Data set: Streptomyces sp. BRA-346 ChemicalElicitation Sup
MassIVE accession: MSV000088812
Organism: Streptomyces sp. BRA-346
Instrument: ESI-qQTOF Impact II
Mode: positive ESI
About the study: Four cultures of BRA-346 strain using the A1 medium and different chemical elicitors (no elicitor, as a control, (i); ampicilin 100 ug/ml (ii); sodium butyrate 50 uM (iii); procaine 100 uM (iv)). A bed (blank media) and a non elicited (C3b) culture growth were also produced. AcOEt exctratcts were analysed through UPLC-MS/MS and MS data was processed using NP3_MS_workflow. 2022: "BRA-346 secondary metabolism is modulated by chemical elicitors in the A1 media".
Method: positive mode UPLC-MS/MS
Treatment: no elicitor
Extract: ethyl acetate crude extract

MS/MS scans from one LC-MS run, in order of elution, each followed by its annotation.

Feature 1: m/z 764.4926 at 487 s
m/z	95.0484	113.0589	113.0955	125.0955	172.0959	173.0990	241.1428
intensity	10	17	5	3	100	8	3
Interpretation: Unknown.

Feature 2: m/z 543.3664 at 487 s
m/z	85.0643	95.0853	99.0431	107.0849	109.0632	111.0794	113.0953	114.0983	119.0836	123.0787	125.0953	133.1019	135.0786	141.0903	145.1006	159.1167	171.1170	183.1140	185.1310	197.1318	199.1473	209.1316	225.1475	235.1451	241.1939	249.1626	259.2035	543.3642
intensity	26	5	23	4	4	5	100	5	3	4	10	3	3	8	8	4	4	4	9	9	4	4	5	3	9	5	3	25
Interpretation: The ion is best explained as C33H51O6+.
Peaks:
- m/z 85.0643 C5H9O+
- m/z 95.0853 C7H11+
- m/z 99.0431 C5H7O2+
- m/z 111.0794 C7H11O+
- m/z 113.0953 C7H13O+
- m/z 125.0953 C8H13O+
- m/z 141.0903 C8H13O2+
- m/z 145.1006 C11H13+
- m/z 159.1167 C12H15+
- m/z 171.1170 C13H15+
- m/z 185.1310 C14H17+
- m/z 197.1318 C15H17+
- m/z 199.1473 C15H19+
- m/z 225.1475 C13H21O3+
- m/z 241.1939 C18H25+
- m/z 249.1626 C19H21+
- m/z 543.3642 precursor

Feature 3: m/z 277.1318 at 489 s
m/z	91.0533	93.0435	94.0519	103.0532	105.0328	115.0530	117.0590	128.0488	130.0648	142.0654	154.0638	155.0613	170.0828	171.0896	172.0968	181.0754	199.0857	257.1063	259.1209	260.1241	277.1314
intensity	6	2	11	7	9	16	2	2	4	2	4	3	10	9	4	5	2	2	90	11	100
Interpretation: The ion is C18H17N2O+. Estimated probability 1.00.
Peaks:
- m/z 91.0533 C7H7+
- m/z 94.0519 C5H6N2+•
- m/z 103.0532 C8H7+
- m/z 105.0328 C7H5O+
- m/z 115.0530 C9H7+
- m/z 130.0648 C9H8N+
- m/z 154.0638 C11H8N+
- m/z 170.0828 C11H10N2+•
- m/z 181.0754 C12H9N2+ loss of C6H8O
- m/z 259.1209 C18H15N2+ loss of H2O
- m/z 277.1314 precursor

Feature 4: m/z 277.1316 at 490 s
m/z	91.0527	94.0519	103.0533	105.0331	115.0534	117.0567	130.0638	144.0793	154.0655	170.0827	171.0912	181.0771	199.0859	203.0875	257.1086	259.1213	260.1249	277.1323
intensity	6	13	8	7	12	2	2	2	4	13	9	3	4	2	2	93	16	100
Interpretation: The ion is C18H17N2O+. Estimated probability 1.00.
Peaks:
- m/z 94.0519 C5H6N2+•
- m/z 103.0533 C8H7+
- m/z 105.0331 C7H5O+
- m/z 115.0534 C9H7+
- m/z 170.0827 C11H10N2+•
- m/z 171.0912 C11H11N2+
- m/z 199.0859 C12H11N2O+ loss of C6H6
- m/z 259.1213 C18H15N2+ loss of H2O
- m/z 277.1323 precursor

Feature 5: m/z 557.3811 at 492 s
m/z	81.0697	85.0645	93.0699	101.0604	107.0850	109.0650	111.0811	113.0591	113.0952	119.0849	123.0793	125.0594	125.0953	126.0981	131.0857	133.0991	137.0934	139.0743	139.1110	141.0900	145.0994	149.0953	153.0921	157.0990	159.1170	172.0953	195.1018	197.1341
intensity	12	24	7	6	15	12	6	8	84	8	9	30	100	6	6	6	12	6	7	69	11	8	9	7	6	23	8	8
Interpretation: The ion is C34H53O6+. Estimated probability 0.93.
Peaks:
- m/z 81.0697 C6H9+
- m/z 85.0645 C5H9O+
- m/z 93.0699 C7H9+
- m/z 107.0850 C8H11+
- m/z 109.0650 C7H9O+
- m/z 113.0591 C6H9O2+
- m/z 113.0952 C7H13O+
- m/z 119.0849 C9H11+
- m/z 123.0793 C8H11O+
- m/z 125.0594 C7H9O2+
- m/z 125.0953 C8H13O+
- m/z 131.0857 C10H11+
- m/z 139.0743 C8H11O2+
- m/z 139.1110 C9H15O+
- m/z 141.0900 C8H13O2+
- m/z 149.0953 C10H13O+
- m/z 159.1170 C12H15+
- m/z 195.1018 C11H15O3+

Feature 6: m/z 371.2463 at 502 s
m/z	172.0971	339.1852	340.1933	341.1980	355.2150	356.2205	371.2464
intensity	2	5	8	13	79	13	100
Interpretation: The ion is C26H31N2+. Estimated probability 0.99.
Peaks:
- m/z 341.1980 C24H25N2+ loss of C2H6
- m/z 355.2150 C25H27N2+ loss of CH4
- m/z 371.2464 precursor

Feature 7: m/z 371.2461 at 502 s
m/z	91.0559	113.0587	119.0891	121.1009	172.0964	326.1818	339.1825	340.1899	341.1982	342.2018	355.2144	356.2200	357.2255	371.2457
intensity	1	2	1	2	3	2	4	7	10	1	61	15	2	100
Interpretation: No annotation.

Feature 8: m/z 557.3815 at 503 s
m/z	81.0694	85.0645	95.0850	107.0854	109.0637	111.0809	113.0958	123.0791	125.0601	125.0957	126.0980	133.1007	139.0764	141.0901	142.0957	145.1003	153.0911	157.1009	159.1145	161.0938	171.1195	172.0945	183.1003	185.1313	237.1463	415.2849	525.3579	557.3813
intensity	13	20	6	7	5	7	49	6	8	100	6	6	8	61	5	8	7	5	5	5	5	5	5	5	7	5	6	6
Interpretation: The ion is C34H53O6+. Estimated probability 0.93.
Peaks:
- m/z 81.0694 C6H9+
- m/z 85.0645 C5H9O+
- m/z 95.0850 C7H11+
- m/z 107.0854 C8H11+
- m/z 109.0637 C7H9O+
- m/z 111.0809 C7H11O+
- m/z 113.0958 C7H13O+
- m/z 123.0791 C8H11O+
- m/z 125.0601 C7H9O2+
- m/z 125.0957 C8H13O+
- m/z 133.1007 C10H13+
- m/z 141.0901 C8H13O2+
- m/z 145.1003 C11H13+
- m/z 153.0911 C9H13O2+
- m/z 157.1009 C12H13+
- m/z 183.1003 C10H15O3+
- m/z 185.1313 C14H17+
- m/z 237.1463 C14H21O3+
- m/z 525.3579 C33H49O5+ loss of CH4O
- m/z 557.3813 precursor

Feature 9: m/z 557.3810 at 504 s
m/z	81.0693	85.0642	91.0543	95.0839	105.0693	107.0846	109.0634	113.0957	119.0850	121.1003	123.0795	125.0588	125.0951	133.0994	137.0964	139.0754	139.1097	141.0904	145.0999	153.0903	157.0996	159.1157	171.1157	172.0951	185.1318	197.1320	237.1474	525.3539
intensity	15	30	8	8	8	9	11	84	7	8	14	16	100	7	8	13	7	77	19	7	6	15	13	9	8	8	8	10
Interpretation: The ion is C34H53O6+. Estimated probability 0.93.
Peaks:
- m/z 81.0693 C6H9+
- m/z 85.0642 C5H9O+
- m/z 91.0543 C7H7+
- m/z 105.0693 C8H9+
- m/z 107.0846 C8H11+
- m/z 109.0634 C7H9O+
- m/z 113.0957 C7H13O+
- m/z 119.0850 C9H11+
- m/z 121.1003 C9H13+
- m/z 123.0795 C8H11O+
- m/z 125.0588 C7H9O2+
- m/z 125.0951 C8H13O+
- m/z 137.0964 C9H13O+
- m/z 139.0754 C8H11O2+
- m/z 141.0904 C8H13O2+
- m/z 145.0999 C11H13+
- m/z 153.0903 C9H13O2+
- m/z 157.0996 C12H13+
- m/z 159.1157 C12H15+
- m/z 171.1157 C13H15+
- m/z 185.1318 C14H17+
- m/z 197.1320 C15H17+
- m/z 237.1474 C14H21O3+
- m/z 525.3539 C33H49O5+ loss of CH4O

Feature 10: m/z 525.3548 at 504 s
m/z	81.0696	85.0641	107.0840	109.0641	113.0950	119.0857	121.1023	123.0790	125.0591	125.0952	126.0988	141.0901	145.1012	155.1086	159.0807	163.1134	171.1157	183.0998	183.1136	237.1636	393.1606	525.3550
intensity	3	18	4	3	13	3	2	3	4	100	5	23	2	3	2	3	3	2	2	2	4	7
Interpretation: The ion is C33H49O5+. This ion alone may not settle the call. Estimated probability 0.91.
Peaks:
- m/z 85.0641 C5H9O+
- m/z 113.0950 C7H13O+
- m/z 125.0952 C8H13O+
- m/z 141.0901 C8H13O2+
- m/z 525.3550 precursor

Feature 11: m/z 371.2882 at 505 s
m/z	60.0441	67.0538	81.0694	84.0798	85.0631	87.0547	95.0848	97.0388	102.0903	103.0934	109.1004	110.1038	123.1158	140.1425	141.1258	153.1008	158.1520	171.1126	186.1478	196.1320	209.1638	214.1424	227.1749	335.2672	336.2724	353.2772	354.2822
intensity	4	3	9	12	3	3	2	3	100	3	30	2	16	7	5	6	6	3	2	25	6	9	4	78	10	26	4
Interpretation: Likely formula C20H38N2O4 ([M+H]+, ion C20H39N2O4+). Estimated probability 0.89.
Peaks:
- m/z 60.0441 C2H6NO+
- m/z 81.0694 C6H9+
- m/z 84.0798 C5H10N+
- m/z 102.0903 C5H12NO+
- m/z 109.1004 C8H13+
- m/z 123.1158 C9H15+
- m/z 140.1425 C9H18N+
- m/z 141.1258 C9H17O+
- m/z 153.1008 C8H13N2O+
- m/z 196.1320 C11H18NO2+
- m/z 209.1638 C12H21N2O+
- m/z 214.1424 C11H20NO3+
- m/z 227.1749 C12H23N2O2+
- m/z 335.2672 C20H35N2O2+ loss of 2 H2O
- m/z 353.2772 C20H37N2O3+ loss of H2O

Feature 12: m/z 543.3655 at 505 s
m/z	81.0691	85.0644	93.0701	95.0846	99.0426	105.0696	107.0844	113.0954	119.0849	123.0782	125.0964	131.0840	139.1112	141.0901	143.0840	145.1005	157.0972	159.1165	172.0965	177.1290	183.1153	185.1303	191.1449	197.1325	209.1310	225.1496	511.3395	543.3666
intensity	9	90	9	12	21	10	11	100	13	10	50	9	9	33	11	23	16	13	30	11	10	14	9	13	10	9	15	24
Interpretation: The ion is C33H51O6+. Estimated probability 0.93.
Peaks:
- m/z 81.0691 C6H9+
- m/z 85.0644 C5H9O+
- m/z 93.0701 C7H9+
- m/z 95.0846 C7H11+
- m/z 99.0426 C5H7O2+
- m/z 105.0696 C8H9+
- m/z 107.0844 C8H11+
- m/z 113.0954 C7H13O+
- m/z 119.0849 C9H11+
- m/z 125.0964 C8H13O+
- m/z 131.0840 C10H11+
- m/z 139.1112 C9H15O+
- m/z 141.0901 C8H13O2+
- m/z 143.0840 C11H11+
- m/z 145.1005 C11H13+
- m/z 159.1165 C12H15+
- m/z 183.1153 C14H15+
- m/z 197.1325 C15H17+
- m/z 209.1310 C16H17+
- m/z 511.3395 C32H47O5+ loss of CH4O
- m/z 543.3666 precursor

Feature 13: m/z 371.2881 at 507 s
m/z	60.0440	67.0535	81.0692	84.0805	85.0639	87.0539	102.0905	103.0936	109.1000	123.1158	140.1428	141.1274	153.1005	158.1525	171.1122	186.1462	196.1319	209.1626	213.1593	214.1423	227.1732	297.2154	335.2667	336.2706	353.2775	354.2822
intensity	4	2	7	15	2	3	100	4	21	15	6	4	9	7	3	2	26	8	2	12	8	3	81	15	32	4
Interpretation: Likely formula C20H38N2O4 ([M+H]+, ion C20H39N2O4+). Likely class: Carboxylic acids and derivatives. Estimated probability 0.89.
Peaks:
- m/z 60.0440 C2H6NO+
- m/z 81.0692 C6H9+
- m/z 84.0805 C5H10N+
- m/z 102.0905 C5H12NO+
- m/z 109.1000 C8H13+
- m/z 123.1158 C9H15+
- m/z 140.1428 C9H18N+
- m/z 158.1525 C9H20NO+
- m/z 196.1319 C11H18NO2+
- m/z 209.1626 C12H21N2O+
- m/z 214.1423 C11H20NO3+
- m/z 227.1732 C12H23N2O2+
- m/z 335.2667 C20H35N2O2+ loss of 2 H2O
- m/z 353.2775 C20H37N2O3+ loss of H2O

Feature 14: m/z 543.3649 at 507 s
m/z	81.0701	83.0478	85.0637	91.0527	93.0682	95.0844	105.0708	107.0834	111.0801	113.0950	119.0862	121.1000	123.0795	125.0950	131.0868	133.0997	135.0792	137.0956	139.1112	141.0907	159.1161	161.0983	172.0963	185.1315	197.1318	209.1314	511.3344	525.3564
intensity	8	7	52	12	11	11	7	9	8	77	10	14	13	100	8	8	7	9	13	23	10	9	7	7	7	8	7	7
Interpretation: The ion is C33H51O6+. Estimated probability 0.93.
Peaks:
- m/z 81.0701 C6H9+
- m/z 83.0478 C5H7O+
- m/z 85.0637 C5H9O+
- m/z 95.0844 C7H11+
- m/z 111.0801 C7H11O+
- m/z 113.0950 C7H13O+
- m/z 121.1000 C9H13+
- m/z 123.0795 C8H11O+
- m/z 125.0950 C8H13O+
- m/z 133.0997 C10H13+
- m/z 135.0792 C9H11O+
- m/z 137.0956 C9H13O+
- m/z 139.1112 C9H15O+
- m/z 141.0907 C8H13O2+
- m/z 159.1161 C12H15+
- m/z 185.1315 C14H17+
- m/z 197.1318 C15H17+
- m/z 209.1314 C16H17+
- m/z 525.3564 C33H49O5+ loss of H2O

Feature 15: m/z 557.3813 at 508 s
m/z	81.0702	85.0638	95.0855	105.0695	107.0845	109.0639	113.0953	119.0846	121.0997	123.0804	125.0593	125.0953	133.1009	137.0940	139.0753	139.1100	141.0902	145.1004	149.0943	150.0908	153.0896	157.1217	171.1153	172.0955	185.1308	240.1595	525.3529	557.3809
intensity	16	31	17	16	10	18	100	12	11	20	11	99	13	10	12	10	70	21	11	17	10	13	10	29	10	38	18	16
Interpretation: The ion is C34H53O6+. Estimated probability 0.93.
Peaks:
- m/z 81.0702 C6H9+
- m/z 85.0638 C5H9O+
- m/z 95.0855 C7H11+
- m/z 105.0695 C8H9+
- m/z 107.0845 C8H11+
- m/z 109.0639 C7H9O+
- m/z 113.0953 C7H13O+
- m/z 119.0846 C9H11+
- m/z 121.0997 C9H13+
- m/z 123.0804 C8H11O+
- m/z 125.0593 C7H9O2+
- m/z 125.0953 C8H13O+
- m/z 133.1009 C10H13+
- m/z 139.0753 C8H11O2+
- m/z 141.0902 C8H13O2+
- m/z 145.1004 C11H13+
- m/z 153.0896 C9H13O2+
- m/z 157.1217 C9H17O2+
- m/z 171.1153 C13H15+
- m/z 185.1308 C14H17+
- m/z 525.3529 C33H49O5+ loss of CH4O
- m/z 557.3809 precursor

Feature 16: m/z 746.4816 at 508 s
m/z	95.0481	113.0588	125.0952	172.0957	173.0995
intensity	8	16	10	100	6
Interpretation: No annotation.

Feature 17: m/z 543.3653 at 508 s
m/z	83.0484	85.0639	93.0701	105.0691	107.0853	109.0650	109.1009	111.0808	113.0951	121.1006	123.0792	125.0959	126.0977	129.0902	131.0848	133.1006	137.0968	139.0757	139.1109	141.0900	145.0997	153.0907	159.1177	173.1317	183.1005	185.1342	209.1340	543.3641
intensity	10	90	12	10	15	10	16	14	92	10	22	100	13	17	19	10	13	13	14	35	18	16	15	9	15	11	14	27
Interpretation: The ion is C33H51O6+. Estimated probability 0.93.
Peaks:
- m/z 83.0484 C5H7O+
- m/z 85.0639 C5H9O+
- m/z 93.0701 C7H9+
- m/z 105.0691 C8H9+
- m/z 107.0853 C8H11+
- m/z 109.0650 C7H9O+
- m/z 109.1009 C8H13+
- m/z 111.0808 C7H11O+
- m/z 113.0951 C7H13O+
- m/z 121.1006 C9H13+
- m/z 123.0792 C8H11O+
- m/z 125.0959 C8H13O+
- m/z 129.0902 C7H13O2+
- m/z 131.0848 C10H11+
- m/z 133.1006 C10H13+
- m/z 139.0757 C8H11O2+
- m/z 139.1109 C9H15O+
- m/z 141.0900 C8H13O2+
- m/z 145.0997 C11H13+
- m/z 153.0907 C9H13O2+
- m/z 173.1317 C13H17+
- m/z 183.1005 C10H15O3+
- m/z 543.3641 precursor

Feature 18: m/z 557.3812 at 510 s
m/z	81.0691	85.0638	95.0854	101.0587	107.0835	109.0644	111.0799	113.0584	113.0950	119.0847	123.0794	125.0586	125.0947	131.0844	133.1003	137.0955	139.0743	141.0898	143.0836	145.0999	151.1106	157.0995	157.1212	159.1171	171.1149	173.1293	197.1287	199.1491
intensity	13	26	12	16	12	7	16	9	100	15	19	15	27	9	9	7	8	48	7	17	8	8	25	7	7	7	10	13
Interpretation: The ion is C34H53O6+. Estimated probability 0.93.
Peaks:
- m/z 81.0691 C6H9+
- m/z 85.0638 C5H9O+
- m/z 95.0854 C7H11+
- m/z 101.0587 C5H9O2+
- m/z 109.0644 C7H9O+
- m/z 111.0799 C7H11O+
- m/z 113.0584 C6H9O2+
- m/z 113.0950 C7H13O+
- m/z 119.0847 C9H11+
- m/z 123.0794 C8H11O+
- m/z 125.0586 C7H9O2+
- m/z 125.0947 C8H13O+
- m/z 131.0844 C10H11+
- m/z 133.1003 C10H13+
- m/z 137.0955 C9H13O+
- m/z 139.0743 C8H11O2+
- m/z 141.0898 C8H13O2+
- m/z 145.0999 C11H13+
- m/z 151.1106 C10H15O+
- m/z 157.0995 C12H13+
- m/z 157.1212 C9H17O2+

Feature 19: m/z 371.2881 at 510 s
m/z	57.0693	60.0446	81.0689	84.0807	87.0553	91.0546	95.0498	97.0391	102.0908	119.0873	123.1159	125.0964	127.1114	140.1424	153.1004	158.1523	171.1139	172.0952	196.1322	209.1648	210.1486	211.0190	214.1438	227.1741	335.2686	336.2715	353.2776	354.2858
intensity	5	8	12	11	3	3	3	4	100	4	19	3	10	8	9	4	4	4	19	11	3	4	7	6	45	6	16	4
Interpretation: Likely formula C20H38N2O4 ([M+H]+, ion C20H39N2O4+). Likely class: Carboxylic acids and derivatives. Estimated probability 0.87.
Peaks:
- m/z 57.0693 C4H9+
- m/z 60.0446 C2H6NO+
- m/z 81.0689 C6H9+
- m/z 84.0807 C5H10N+
- m/z 102.0908 C5H12NO+
- m/z 123.1159 C9H15+
- m/z 127.1114 C8H15O+
- m/z 140.1424 C9H18N+
- m/z 158.1523 C9H20NO+
- m/z 196.1322 C11H18NO2+
- m/z 209.1648 C12H21N2O+
- m/z 214.1438 C11H20NO3+
- m/z 227.1741 C12H23N2O2+
- m/z 335.2686 C20H35N2O2+ loss of 2 H2O
- m/z 353.2776 C20H37N2O3+ loss of H2O

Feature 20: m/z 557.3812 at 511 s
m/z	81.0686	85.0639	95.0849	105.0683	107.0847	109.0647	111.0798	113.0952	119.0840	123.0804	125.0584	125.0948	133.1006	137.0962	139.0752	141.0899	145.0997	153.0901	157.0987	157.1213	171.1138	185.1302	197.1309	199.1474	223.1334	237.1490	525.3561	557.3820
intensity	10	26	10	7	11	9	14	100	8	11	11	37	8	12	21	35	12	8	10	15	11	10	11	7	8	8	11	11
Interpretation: The ion is C34H53O6+. Estimated probability 0.93.
Peaks:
- m/z 81.0686 C6H9+
- m/z 85.0639 C5H9O+
- m/z 95.0849 C7H11+
- m/z 107.0847 C8H11+
- m/z 109.0647 C7H9O+
- m/z 111.0798 C7H11O+
- m/z 113.0952 C7H13O+
- m/z 123.0804 C8H11O+
- m/z 125.0584 C7H9O2+
- m/z 125.0948 C8H13O+
- m/z 133.1006 C10H13+
- m/z 137.0962 C9H13O+
- m/z 139.0752 C8H11O2+
- m/z 141.0899 C8H13O2+
- m/z 145.0997 C11H13+
- m/z 153.0901 C9H13O2+
- m/z 157.1213 C9H17O2+
- m/z 197.1309 C15H17+
- m/z 199.1474 C15H19+
- m/z 525.3561 C33H49O5+ loss of CH4O
- m/z 557.3820 precursor

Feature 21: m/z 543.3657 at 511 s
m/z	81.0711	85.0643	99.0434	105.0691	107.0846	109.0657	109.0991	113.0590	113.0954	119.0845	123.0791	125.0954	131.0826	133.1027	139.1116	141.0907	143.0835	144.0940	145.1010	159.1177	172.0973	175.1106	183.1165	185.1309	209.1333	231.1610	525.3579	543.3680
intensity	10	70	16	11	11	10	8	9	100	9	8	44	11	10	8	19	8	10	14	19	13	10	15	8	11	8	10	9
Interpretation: The ion is C33H51O6+. Estimated probability 0.93.
Peaks:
- m/z 85.0643 C5H9O+
- m/z 99.0434 C5H7O2+
- m/z 105.0691 C8H9+
- m/z 107.0846 C8H11+
- m/z 113.0590 C6H9O2+
- m/z 113.0954 C7H13O+
- m/z 119.0845 C9H11+
- m/z 123.0791 C8H11O+
- m/z 125.0954 C8H13O+
- m/z 139.1116 C9H15O+
- m/z 141.0907 C8H13O2+
- m/z 145.1010 C11H13+
- m/z 175.1106 C12H15O+
- m/z 183.1165 C14H15+
- m/z 185.1309 C14H17+
- m/z 525.3579 C33H49O5+ loss of H2O
- m/z 543.3680 precursor

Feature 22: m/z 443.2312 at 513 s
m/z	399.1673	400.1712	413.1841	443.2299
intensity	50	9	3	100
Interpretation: The ion is C28H31N2O3+. Likely class: Benzopyrans. Estimated probability 1.00.
Peaks:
- m/z 399.1673 C25H23N2O3+ loss of C3H8
- m/z 413.1841 C26H25N2O3+ loss of C2H6
- m/z 443.2299 precursor
